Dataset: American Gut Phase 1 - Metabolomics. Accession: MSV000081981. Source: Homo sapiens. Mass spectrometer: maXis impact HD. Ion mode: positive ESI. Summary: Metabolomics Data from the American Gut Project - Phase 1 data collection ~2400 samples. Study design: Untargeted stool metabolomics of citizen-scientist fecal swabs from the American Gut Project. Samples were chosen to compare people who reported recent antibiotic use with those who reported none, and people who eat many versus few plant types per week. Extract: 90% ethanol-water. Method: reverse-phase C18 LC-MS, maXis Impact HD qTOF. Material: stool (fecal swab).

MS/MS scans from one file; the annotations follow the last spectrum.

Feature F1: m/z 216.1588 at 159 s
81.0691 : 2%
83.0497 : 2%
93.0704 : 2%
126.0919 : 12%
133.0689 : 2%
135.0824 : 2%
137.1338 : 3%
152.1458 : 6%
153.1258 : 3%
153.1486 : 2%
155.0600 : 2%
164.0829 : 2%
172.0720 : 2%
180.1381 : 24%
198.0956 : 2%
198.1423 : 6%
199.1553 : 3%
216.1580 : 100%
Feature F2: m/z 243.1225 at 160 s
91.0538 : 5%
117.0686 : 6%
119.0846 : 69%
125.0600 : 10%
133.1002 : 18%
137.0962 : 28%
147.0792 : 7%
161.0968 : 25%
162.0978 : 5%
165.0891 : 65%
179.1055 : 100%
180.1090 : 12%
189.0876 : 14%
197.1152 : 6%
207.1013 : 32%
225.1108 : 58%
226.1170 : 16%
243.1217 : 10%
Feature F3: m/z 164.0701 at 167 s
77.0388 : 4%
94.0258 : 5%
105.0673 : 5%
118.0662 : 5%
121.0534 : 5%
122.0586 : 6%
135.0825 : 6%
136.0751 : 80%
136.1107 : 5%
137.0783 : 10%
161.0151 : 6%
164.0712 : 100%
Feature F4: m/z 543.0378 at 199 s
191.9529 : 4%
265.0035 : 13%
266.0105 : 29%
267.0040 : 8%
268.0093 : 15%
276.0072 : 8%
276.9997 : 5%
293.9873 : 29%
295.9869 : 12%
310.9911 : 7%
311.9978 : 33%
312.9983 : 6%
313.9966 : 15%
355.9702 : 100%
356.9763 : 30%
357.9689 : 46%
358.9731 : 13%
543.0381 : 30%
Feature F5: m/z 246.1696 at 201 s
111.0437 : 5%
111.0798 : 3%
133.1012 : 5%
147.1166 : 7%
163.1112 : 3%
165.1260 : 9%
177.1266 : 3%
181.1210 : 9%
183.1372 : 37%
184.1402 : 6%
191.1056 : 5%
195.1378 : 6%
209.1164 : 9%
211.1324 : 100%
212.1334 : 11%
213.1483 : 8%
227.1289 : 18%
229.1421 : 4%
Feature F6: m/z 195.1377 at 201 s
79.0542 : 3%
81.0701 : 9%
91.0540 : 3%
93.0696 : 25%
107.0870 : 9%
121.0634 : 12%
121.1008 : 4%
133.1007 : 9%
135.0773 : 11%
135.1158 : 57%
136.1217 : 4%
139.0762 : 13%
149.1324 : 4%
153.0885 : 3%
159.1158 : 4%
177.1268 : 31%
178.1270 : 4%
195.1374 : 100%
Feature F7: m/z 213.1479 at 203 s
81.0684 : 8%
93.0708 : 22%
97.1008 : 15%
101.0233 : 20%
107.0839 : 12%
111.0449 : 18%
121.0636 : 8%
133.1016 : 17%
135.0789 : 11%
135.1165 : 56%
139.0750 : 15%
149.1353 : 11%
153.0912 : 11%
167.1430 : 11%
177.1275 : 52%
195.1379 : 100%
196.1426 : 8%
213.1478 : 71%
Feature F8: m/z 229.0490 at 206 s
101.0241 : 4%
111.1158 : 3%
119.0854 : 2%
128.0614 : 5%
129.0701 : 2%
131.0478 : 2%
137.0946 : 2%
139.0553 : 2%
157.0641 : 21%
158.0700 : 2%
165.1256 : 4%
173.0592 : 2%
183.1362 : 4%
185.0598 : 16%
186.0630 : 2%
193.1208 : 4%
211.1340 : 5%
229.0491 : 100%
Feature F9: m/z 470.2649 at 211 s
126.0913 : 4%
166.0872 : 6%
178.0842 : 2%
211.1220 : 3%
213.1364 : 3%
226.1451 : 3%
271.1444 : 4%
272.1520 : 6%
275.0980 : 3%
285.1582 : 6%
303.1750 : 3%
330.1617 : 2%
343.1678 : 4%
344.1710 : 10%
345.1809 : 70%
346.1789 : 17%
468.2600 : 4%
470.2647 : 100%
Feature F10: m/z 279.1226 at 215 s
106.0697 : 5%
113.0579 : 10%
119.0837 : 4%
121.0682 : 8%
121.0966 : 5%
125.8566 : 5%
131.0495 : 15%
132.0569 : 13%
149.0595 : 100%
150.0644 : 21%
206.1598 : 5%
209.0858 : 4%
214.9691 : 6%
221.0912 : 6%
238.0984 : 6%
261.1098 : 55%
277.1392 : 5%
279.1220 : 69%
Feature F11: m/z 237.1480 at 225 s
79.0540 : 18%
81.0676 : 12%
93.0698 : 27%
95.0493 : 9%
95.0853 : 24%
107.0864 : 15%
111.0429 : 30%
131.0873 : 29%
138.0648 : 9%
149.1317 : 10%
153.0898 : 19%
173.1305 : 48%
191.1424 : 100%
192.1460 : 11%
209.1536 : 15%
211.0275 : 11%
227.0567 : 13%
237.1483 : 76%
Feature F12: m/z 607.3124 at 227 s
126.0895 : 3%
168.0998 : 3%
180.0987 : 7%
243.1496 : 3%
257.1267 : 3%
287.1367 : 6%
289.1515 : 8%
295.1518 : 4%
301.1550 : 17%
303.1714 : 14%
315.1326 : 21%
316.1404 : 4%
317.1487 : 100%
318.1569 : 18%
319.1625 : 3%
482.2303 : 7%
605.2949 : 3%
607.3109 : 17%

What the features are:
F1 (216.1588): Ion formula C11H22NO3+; adduct and structure open. Estimated probability 0.94.
Fragment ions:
m/z 81.0691 C6H9+ (C5H13NO3 lost)
m/z 83.0497 C5H7O+ (C6H15NO2 lost)
m/z 93.0704 C7H9+ (C4H13NO3 lost)
m/z 126.0919 C7H12NO+ (C4H10O2 lost)
m/z 180.1381 C11H18NO+ (2 H2O lost)
m/z 216.1580 C11H22NO3+ (precursor)
F2 (243.1225): Ion formula C12H19O5+; adduct and structure open. Another ion of the same compound would help confirm this. Estimated probability 0.98.
Fragment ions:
m/z 91.0538 C7H7+ (C5H12O5 lost)
m/z 119.0846 C9H11+ (C3H8O5 lost)
m/z 125.0600 C7H9O2+ (C5H10O3 lost)
m/z 133.1002 C10H13+ (C2H6O5 lost)
m/z 137.0962 C9H13O+ (C3H6O4 lost)
m/z 161.0968 C11H13O+ (CH6O4 lost)
m/z 179.1055 C11H15O2+ (CH2O2 + H2O lost)
m/z 207.1013 C12H15O3+ (2 H2O lost)
m/z 225.1108 C12H17O4+ (H2O lost)
m/z 243.1217 C12H19O5+ (precursor)
F3 (164.0701): Ion formula C9H10NO2+; adduct and structure open. Another ion of the same compound would help confirm this. Estimated probability 0.98.
Fragment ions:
m/z 77.0388 C6H5+ (C3H5NO2 lost)
m/z 136.0751 C8H10NO+ (CO lost)
m/z 164.0712 C9H10NO2+ (precursor)
F4 (543.0378): Not annotated.
F5 (246.1696): Ion C12H24NO4+, likely [M+NH4]+ of C12H20O4; structure open. Estimated probability 0.94.
Fragment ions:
m/z 111.0437 C6H7O2+ (C6H17NO2 lost)
m/z 133.1012 C10H13+ (C2H11NO4 lost)
m/z 147.1166 C11H15+ (CH9NO4 lost)
m/z 183.1372 C11H19O2+ (CH5NO2 lost)
m/z 211.1324 C12H19O3+ (H2O + NH3 lost)
m/z 229.1421 C12H21O4+ (NH3 lost)
F6 (195.1377): Ion formula C12H19O2+; adduct and structure open. Another ion of the same compound would help confirm this.
Fragment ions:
m/z 79.0542 C6H7+ (C6H12O2 lost)
m/z 81.0701 C6H9+ (C6H10O2 lost)
m/z 91.0540 C7H7+ (C5H12O2 lost)
m/z 93.0696 C7H9+ (C5H10O2 lost)
m/z 121.1008 C9H13+ (C3H6O2 lost)
m/z 133.1007 C10H13+ (C2H6O2 lost)
m/z 135.1158 C10H15+ (C2H4O2 lost)
m/z 149.1324 C11H17+ (CH2O2 lost)
m/z 159.1158 C12H15+ (2 H2O lost)
m/z 177.1268 C12H17O+ (H2O lost)
m/z 195.1374 C12H19O2+ (precursor)
F7 (213.1479): Ion formula C12H21O3+; adduct and structure open. Estimated probability 1.00.
Fragment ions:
m/z 97.1008 C7H13+ (C5H8O3 lost)
m/z 101.0233 C4H5O3+ (C8H16 lost)
m/z 133.1016 C10H13+ (C2H8O3 lost)
m/z 135.1165 C10H15+ (C2H6O3 lost)
m/z 139.0750 C8H11O2+ (C4H10O lost)
m/z 153.0912 C9H13O2+ (C3H8O lost)
m/z 167.1430 C11H19O+ (CH2O2 lost)
m/z 177.1275 C12H17O+ (2 H2O lost)
m/z 195.1379 C12H19O2+ (H2O lost)
m/z 213.1478 C12H21O3+ (precursor)
Chance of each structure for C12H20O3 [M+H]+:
10% Dihydrojasmonic Acid, CCCCCC1C(=O)CCC1CC(=O)O
90% something else
F8 (229.0490): Ion formula C13H9O4+; adduct and structure open. Estimated probability 0.99.
Fragment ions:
m/z 128.0614 C10H8+•
m/z 129.0701 C10H9+ (C3O4 lost)
m/z 157.0641 C11H9O+ (C2O3 lost)
m/z 173.0592 C11H9O2+ (C2O2 lost)
m/z 185.0598 C12H9O2+ (CO2 lost)
m/z 229.0491 C13H9O4+ (precursor)
Chance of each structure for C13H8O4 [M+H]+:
35% Urolithin, O=c1oc2cc(O)ccc2c2ccc(O)cc12
5% 4-methylpyrano[2,3-f]chromene-2,10-dione, Cc1cc(=O)oc2c1ccc1occc(=O)c12
60% something else
F9 (470.2649): Not annotated.
F10 (279.1226): Ion formula C15H19O5+; adduct and structure open. Estimated probability 0.98.
Fragment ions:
m/z 131.0495 C9H7O+ (C6H12O4 lost)
m/z 132.0569 C9H8O+•
m/z 149.0595 C9H9O2+ (C6H10O3 lost)
m/z 279.1220 C15H19O5+ (precursor)
F11 (237.1480): Ion formula C14H21O3+; adduct and structure open.
Fragment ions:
m/z 79.0540 C6H7+ (C8H14O3 lost)
m/z 93.0698 C7H9+ (C7H12O3 lost)
m/z 95.0493 C6H7O+ (C8H14O2 lost)
m/z 95.0853 C7H11+ (C7H10O3 lost)
m/z 111.0429 C6H7O2+ (C8H14O lost)
m/z 149.1317 C11H17+ (C3H4O3 lost)
m/z 191.1424 C13H19O+ (CH2O2 lost)
m/z 209.1536 C13H21O2+ (CO lost)
m/z 237.1483 C14H21O3+ (precursor)
F12 (607.3124): Ion C33H43N4O7+, likely [M+H]+ of C33H42N4O7; structure open. Class: Tetrapyrroles and derivatives.
Fragment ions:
m/z 301.1550 C17H21N2O3+
m/z 303.1714 C20H21N3+•
m/z 315.1326 C17H19N2O4+
m/z 317.1487 C17H21N2O4+
m/z 318.1569 C17H22N2O4+•
m/z 482.2303 C31H32NO4+ (C2H11N3O3 lost)
m/z 607.3109 C33H43N4O7+ (precursor)
Chance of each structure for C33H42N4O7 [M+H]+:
8% C=CC1=C(C)C(Cc2[nH]c(Cc3[nH]c(C=C4NC(=O)C(C)C4CC)c(C)c3CCC(=O)O)c(CC(O)C(=O)O)c2C)NC1=O
4% C=CC1=C(C)C(Cc2[nH]c(Cc3[nH]c(C=C4NC(=O)C(C)C4CCO)c(C)c3CCC(=O)O)c(CCC(=O)O)c2C)NC1=O
4% C=CC1=C(C)C(Cc2[nH]c(Cc3[nH]c(C=C4NC(=O)C(C)C4C(C)O)c(C)c3CCC(=O)O)c(CCC(=O)O)c2C)NC1=O
3% CC=C1C(=O)NC(Cc2[nH]c(Cc3[nH]c(C=C4NC(=O)C(C)C4CC)c(C)c3CCC(=O)O)c(CCC(=O)O)c2C)C1=CO
81% something else
